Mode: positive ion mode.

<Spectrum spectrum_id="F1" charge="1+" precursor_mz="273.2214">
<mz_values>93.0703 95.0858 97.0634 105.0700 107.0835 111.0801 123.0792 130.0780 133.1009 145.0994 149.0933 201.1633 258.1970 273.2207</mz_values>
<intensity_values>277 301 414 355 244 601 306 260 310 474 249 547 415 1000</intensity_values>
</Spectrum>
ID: Main product ions: 201.1633 C15H21+, 145.0994 C11H13+, 133.1009 C10H13+, 111.0801 C7H11O+, 105.0700 C8H9+, 97.0634 C6H9O+. Ion formula C19H29O+; adduct and structure open. Confidence 0.93. It comes off at 8.3 min.

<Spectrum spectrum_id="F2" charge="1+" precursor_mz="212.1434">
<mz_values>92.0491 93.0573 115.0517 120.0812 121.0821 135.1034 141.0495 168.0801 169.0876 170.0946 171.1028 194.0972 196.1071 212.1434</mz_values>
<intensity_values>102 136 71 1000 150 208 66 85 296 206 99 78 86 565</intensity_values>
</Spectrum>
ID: Fragments: 170.0946 C12H12N+, 168.0801 C12H10N+, 120.0812 C8H10N+, 92.0491 C6H6N+. C15H18N+; most likely C15H17N as [M+H]+. No structure assigned. Confidence 0.92. It comes off at 7.2 min.
Structure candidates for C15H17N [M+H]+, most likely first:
N-phenyl-4-propan-2-ylaniline, CC(C)c1ccc(Nc2ccccc2)cc1 (0.15)
something else (0.85)

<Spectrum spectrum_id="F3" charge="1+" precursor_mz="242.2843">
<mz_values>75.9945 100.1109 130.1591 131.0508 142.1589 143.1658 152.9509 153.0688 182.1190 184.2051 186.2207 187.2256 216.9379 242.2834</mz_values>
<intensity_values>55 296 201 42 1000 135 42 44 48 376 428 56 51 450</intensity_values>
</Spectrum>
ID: Peaks explained: 186.2207 C12H28N+, 184.2051 C12H26N+, 142.1589 C9H20N+. [M]+ of C16H36N: Tetrabutylammonium, CCCC[N+](CCCC)(CCCC)CCCC, or an isomer much like it. Confidence 0.92. It comes off at 4.8 min.
Structure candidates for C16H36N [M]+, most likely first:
Tetrabutylammonium, CCCC[N+](CCCC)(CCCC)CCCC (0.46)
something else (0.54)

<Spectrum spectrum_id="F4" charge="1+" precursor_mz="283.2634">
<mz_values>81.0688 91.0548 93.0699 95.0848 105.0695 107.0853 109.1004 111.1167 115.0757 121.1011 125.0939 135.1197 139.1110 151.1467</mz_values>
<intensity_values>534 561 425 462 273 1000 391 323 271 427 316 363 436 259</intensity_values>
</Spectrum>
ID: Main product ions: 139.1110 C9H15O+, 121.1011 C9H13+, 107.0853 C8H11+, 95.0848 C7H11+, 91.0548 C7H7+, 81.0688 C6H9+. Ion formula C18H35O2+; adduct and structure open. Confidence 1.00. It comes off at 7.3 min.

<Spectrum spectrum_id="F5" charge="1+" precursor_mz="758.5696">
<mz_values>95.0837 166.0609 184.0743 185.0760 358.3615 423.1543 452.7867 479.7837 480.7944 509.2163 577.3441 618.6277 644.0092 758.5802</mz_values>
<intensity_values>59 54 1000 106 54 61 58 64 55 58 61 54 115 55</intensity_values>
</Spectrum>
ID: [M+H]+ of PC 34:2, C42H80NO8P (rule-based lipid annotation). Only the total of carbons and double bonds is known. It comes off at 6.9 min.

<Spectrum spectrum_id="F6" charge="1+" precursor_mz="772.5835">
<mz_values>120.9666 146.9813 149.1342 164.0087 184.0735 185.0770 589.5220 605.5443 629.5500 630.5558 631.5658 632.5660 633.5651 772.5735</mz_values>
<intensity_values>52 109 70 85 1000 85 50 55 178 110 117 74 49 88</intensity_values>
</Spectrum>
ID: Fragment formulas: 631.5658 C41H75O4+, 630.5558 C37H77NO4P+, 629.5500 C41H73O4+, 589.5220 C38H69O4+. Ion formula C43H83NO8P+; adduct and structure open. Class: Glycerophospholipids. Confidence 0.94. It comes off at 8.9 min.

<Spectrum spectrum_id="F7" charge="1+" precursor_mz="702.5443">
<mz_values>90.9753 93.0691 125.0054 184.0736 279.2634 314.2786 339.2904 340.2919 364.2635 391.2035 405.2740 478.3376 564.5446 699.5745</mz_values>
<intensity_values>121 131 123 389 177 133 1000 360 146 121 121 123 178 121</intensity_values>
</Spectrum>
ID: Fragment formulas: 405.2740 C21H42O5P+, 339.2904 C21H39O3+, 93.0691 C7H9+. Ion formula C39H77NO7P+; adduct and structure open. Confidence 0.92. It comes off at 9.2 min.

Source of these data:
Instrument: maXis
Run type: blank
Method: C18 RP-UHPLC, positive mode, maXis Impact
Study: Breast Milk metabolomics - Solvent Screen
Keywords: Breast Milk
